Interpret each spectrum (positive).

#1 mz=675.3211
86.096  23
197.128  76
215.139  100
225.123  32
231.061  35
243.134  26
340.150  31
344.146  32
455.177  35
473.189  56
C28H47N6O13+; most likely C28H46N6O13 as [M+H]+. No structure assigned. Retention 3.4 min.
Peak formulas, by exact mass: m/z 86.096 C5H12N+; m/z 197.128 C10H17N2O2+; m/z 215.139 C10H19N2O3+; m/z 225.123 C11H17N2O3+; m/z 473.189 C19H29N4O10+

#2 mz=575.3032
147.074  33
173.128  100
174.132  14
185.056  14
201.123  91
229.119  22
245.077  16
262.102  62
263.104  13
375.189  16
C24H43N6O10+; most likely C24H42N6O10 as [M+H]+. No structure assigned. Retention 1.3 min.
Peak formulas, by exact mass: m/z 173.128 C8H17N2O2+; m/z 201.123 C9H17N2O3+; m/z 262.102 C9H16N3O6+; m/z 375.189 C15H27N4O7+

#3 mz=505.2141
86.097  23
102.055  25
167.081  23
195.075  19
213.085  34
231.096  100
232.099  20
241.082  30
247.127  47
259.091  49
C20H33N4O11+; most likely C20H32N4O11 as [M+H]+. No structure assigned. Retention 0.8 min.
Peak formulas, by exact mass: m/z 86.097 C5H12N+; m/z 102.055 C4H8NO2+; m/z 167.081 C8H11N2O2+; m/z 195.075 C9H11N2O3+; m/z 213.085 C9H13N2O4+; m/z 231.096 C9H15N2O5+; m/z 241.082 C10H13N2O5+; m/z 247.127 C10H19N2O5+; m/z 259.091 C10H15N2O6+
Chance of each structure for C20H32N4O11 [M+H]+: CC(C)CC(NC(=O)C(CCC(=O)O)NC(=O)C(N)CCC(=O)O)C(=O)NC(CC(=O)O)C(=O)O (in silico) (0.14); CCC(C)C(NC(=O)C(CCC(=O)O)NC(=O)C(N)CCC(=O)O)C(=O)NC(CC(=O)O)C(=O)O (in silico) (0.06); none of these (0.80)

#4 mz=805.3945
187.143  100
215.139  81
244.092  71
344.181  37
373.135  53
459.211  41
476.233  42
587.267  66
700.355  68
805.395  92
Unknown. Retention 3.3 min.

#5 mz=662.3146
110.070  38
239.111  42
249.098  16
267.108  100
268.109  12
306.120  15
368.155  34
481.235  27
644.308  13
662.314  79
C30H44N7O10+; most likely C30H43N7O10 as [M+H]+. No structure assigned. Likely class: Polypeptides. Retention 2.7 min.
Peak formulas, by exact mass: m/z 110.070 C5H8N3+; m/z 662.314 C30H44N7O10+ (precursor)
Chance of each structure for C30H43N7O10 [M+H]+: CC(C)CC(NC(=O)C(NC(=O)C(CCC(=O)O)NC(=O)C(N)Cc1cnc[nH]1)C(C)O)C(=O)NC(Cc1ccc(O)cc1)C(=O)O (in silico) (0.15); none of these (0.85)

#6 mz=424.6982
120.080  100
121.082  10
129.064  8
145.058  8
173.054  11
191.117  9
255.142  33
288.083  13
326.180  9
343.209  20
Unknown. Retention 1.6 min.

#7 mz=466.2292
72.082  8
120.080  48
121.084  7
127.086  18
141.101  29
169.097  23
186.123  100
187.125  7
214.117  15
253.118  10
C21H32N5O7+; most likely C21H31N5O7 as [M+H]+. No structure assigned. Retention 2.9 min.
Peak formulas, by exact mass: m/z 72.082 C4H10N+; m/z 120.080 C8H10N+; m/z 127.086 C6H11N2O+; m/z 141.101 C7H13N2O+; m/z 169.097 C8H13N2O2+; m/z 186.123 C8H16N3O2+; m/z 214.117 C9H16N3O3+; m/z 253.118 C12H17N2O4+
Chance of each structure for C21H31N5O7 [M+H]+: CC(C)C(NC(=O)C(N)CC(N)=O)C(=O)NC(Cc1ccccc1)C(=O)NC(CO)C(=O)O (in silico) (0.21); none of these (0.79)

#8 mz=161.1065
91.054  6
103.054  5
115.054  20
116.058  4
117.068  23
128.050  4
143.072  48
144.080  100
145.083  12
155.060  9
Ion formula C10H13N2+; adduct and structure open. Retention 1.3 min.
Peak formulas, by exact mass: m/z 91.054 C7H7+ (C3H6N2 lost); m/z 103.054 C8H7+ (C2H6N2 lost); m/z 115.054 C9H7+ (CH6N2 lost); m/z 144.080 C10H10N+ (NH3 lost)

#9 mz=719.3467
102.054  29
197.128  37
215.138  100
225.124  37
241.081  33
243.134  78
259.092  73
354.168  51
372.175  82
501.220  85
C30H51N6O14+; most likely C30H50N6O14 as [M+H]+. No structure assigned. Retention 3.3 min.
Peak formulas, by exact mass: m/z 102.054 C4H8NO2+; m/z 197.128 C10H17N2O2+; m/z 215.138 C10H19N2O3+; m/z 225.124 C11H17N2O3+

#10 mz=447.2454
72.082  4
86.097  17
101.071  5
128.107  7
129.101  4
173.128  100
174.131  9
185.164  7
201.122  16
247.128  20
C19H35N4O8+; most likely C19H34N4O8 as [M+H]+. No structure assigned. Retention 1.4 min.
Peak formulas, by exact mass: m/z 72.082 C4H10N+; m/z 86.097 C5H12N+; m/z 101.071 C4H9N2O+; m/z 128.107 C7H14NO+; m/z 129.101 C6H13N2O+; m/z 173.128 C8H17N2O2+; m/z 185.164 C10H21N2O+; m/z 201.122 C9H17N2O3+; m/z 247.128 C10H19N2O5+

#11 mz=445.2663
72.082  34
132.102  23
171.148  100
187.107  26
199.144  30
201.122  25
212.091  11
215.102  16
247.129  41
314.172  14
C20H37N4O7+; most likely C20H36N4O7 as [M+H]+. No structure assigned. Retention 3.4 min.
Peak formulas, by exact mass: m/z 72.082 C4H10N+; m/z 132.102 C6H14NO2+; m/z 171.148 C9H19N2O+; m/z 187.107 C8H15N2O3+; m/z 199.144 C10H19N2O2+; m/z 201.122 C9H17N2O3+; m/z 212.091 C10H14NO4+; m/z 215.102 C9H15N2O4+; m/z 247.129 C10H19N2O5+ (C10H18N2O2 lost)
Chance of each structure for C20H36N4O7 [M+H]+: CC(C)CC(NC(=O)C(CC(=O)O)NC(=O)C(NC(=O)C(N)C(C)C)C(C)C)C(=O)O (in silico) (0.16); CCC(C)C(NC(=O)C(CC(=O)O)NC(=O)C(NC(=O)C(N)C(C)C)C(C)C)C(=O)O (in silico) (0.05); none of these (0.79)

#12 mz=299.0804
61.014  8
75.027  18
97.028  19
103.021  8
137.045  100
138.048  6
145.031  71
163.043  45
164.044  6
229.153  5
5'-Methylthioinosine, C11H14N4O4S, [M+H]+, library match (level 2). SMILES CSCC1OC(n2cnc3c(=O)[nH]cnc32)C(O)C1O Isomers are not excluded. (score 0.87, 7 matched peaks). Retention 1.4 min.
Peak formulas, by exact mass: m/z 75.027 C3H7S+; m/z 97.028 C5H5O2+; m/z 103.021 C4H7OS+ (C7H8N4O3 lost); m/z 137.045 C5H5N4O+ (*n1cnc2c(=O)[nH]cnc21); m/z 145.031 C6H9O2S+ (C5H6N4O2 lost); m/z 163.043 C6H11O3S+ (*C1OC(CSC)C(O)C1O)

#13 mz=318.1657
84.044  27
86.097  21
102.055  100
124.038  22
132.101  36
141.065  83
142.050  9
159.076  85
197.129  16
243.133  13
C13H24N3O6+; most likely C13H23N3O6 as [M+H]+. No structure assigned. Likely class: Carboxylic acids and derivatives. Retention 0.9 min.
Peak formulas, by exact mass: m/z 84.044 C4H6NO+; m/z 86.097 C5H12N+; m/z 102.055 C4H8NO2+; m/z 124.038 C6H6NO2+ (C7H18N2O4 lost); m/z 132.101 C6H14NO2+ (C7H10N2O4 lost); m/z 141.065 C6H9N2O2+ (C7H15NO4 lost); m/z 142.050 C6H8NO3+ (C7H16N2O3 lost); m/z 159.076 C6H11N2O3+ (C7H13NO3 lost); m/z 197.129 C10H17N2O2+ (C3H7NO4 lost); m/z 243.133 C11H19N2O4+ (C2H5NO2 lost)
Chance of each structure for C13H23N3O6 [M+H]+: Gly-Glu-Leu, CC(C)CC(NC(=O)C(CCC(=O)O)NC(=O)CN)C(=O)O (0.12); Gly-Glu-Ile, CCC(C)C(NC(=O)C(CCC(=O)O)NC(=O)CN)C(=O)O (0.08); none of these (0.80)

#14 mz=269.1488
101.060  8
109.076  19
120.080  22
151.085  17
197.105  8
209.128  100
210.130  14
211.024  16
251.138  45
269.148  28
C13H21N2O4+; most likely C13H20N2O4 as [M+H]+. No structure assigned. Retention 1.0 min.
Peak formulas, by exact mass: m/z 101.060 C5H9O2+ (C8H12N2O2 lost); m/z 109.076 C6H9N2+ (C7H12O4 lost); m/z 120.080 C8H10N+ (C5H11NO4 lost); m/z 151.085 C8H11N2O+ (C5H10O3 lost); m/z 197.105 C13H13N2+ (H8O4 lost); m/z 209.128 C11H17N2O2+ (C2H4O2 lost); m/z 251.138 C13H19N2O3+ (H2O lost); m/z 269.148 C13H21N2O4+ (precursor)

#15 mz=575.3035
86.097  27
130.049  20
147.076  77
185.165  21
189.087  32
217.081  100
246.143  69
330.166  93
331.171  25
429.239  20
C24H43N6O10+; most likely C24H42N6O10 as [M+H]+. No structure assigned. Retention 1.9 min.
Peak formulas, by exact mass: m/z 86.097 C5H12N+; m/z 130.049 C5H8NO3+; m/z 147.076 C5H11N2O3+; m/z 185.165 C10H21N2O+; m/z 246.143 C10H20N3O4+; m/z 330.166 C14H24N3O6+; m/z 429.239 C17H37N2O10+ (C7H6N4 lost)

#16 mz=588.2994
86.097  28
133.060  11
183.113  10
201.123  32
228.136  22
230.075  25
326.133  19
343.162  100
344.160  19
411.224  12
No confident match or formula. Retention 1.4 min.

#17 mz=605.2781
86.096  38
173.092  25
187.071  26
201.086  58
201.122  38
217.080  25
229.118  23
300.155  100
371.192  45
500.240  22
C24H41N6O12+; most likely C24H40N6O12 as [M+H]+. No structure assigned. Retention 0.8 min.
Peak formulas, by exact mass: m/z 86.096 C5H12N+; m/z 173.092 C7H13N2O3+; m/z 201.122 C9H17N2O3+; m/z 217.080 C8H13N2O5+; m/z 300.155 C13H22N3O5+; m/z 500.240 C19H38N3O12+ (C5H3N3 lost)

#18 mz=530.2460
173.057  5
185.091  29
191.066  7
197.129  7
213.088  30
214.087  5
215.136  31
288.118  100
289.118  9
Ion formula C22H36N5O10+; adduct and structure open. Retention 1.5 min.
Peak formulas, by exact mass: m/z 185.091 C8H13N2O3+; m/z 191.066 C6H11N2O5+; m/z 197.129 C10H17N2O2+; m/z 213.088 C9H13N2O4+; m/z 214.087 C13H12NO2+; m/z 288.118 C11H18N3O6+

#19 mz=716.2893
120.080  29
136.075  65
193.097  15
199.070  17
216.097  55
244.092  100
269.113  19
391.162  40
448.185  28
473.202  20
C32H42N7O12+; most likely C32H41N7O12 as [M+H]+. No structure assigned. Retention 3.3 min.
Peak formulas, by exact mass: m/z 120.080 C8H10N+; m/z 136.075 C8H10NO+; m/z 193.097 C10H13N2O2+; m/z 199.070 C8H11N2O4+
Chance of each structure for C32H41N7O12 [M+H]+: NC(=O)CC(N)C(=O)NC(CCC(=O)O)C(=O)NC(Cc1ccccc1)C(=O)NCC(=O)NC(Cc1ccc(O)cc1)C(=O)NC(CO)C(=O)O (in silico) (0.20); none of these (0.80)

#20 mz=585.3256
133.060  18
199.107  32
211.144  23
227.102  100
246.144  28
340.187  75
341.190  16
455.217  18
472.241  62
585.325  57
C26H45N6O9+; most likely C26H44N6O9 as [M+H]+. No structure assigned. Retention 3.4 min.
Peak formulas, by exact mass: m/z 133.060 C4H9N2O3+; m/z 199.107 C9H15N2O3+; m/z 211.144 C11H19N2O2+; m/z 246.144 C10H20N3O4+; m/z 340.187 C16H26N3O5+; m/z 585.325 C26H45N6O9+ (precursor)
Chance of each structure for C26H44N6O9 [M+H]+: CCC(C)C(N)C(=O)N1CCCC1C(=O)NC(CCC(=O)O)C(=O)NC(C(=O)NC(CC(N)=O)C(=O)O)C(C)CC (in silico) (0.11); CCC(C)C(N)C(=O)N1CCCC1C(=O)NC(CCC(=O)O)C(=O)NC(CC(C)C)C(=O)NC(CC(N)=O)C(=O)O (in silico) (0.04); none of these (0.85)

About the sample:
Source given for the study: food metagenome
Instrument: maXis
Method: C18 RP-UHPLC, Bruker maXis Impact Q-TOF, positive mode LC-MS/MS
Material: food and beverage
Extract: ethanol
Title: Global Foodomics dataset 3500
Accession: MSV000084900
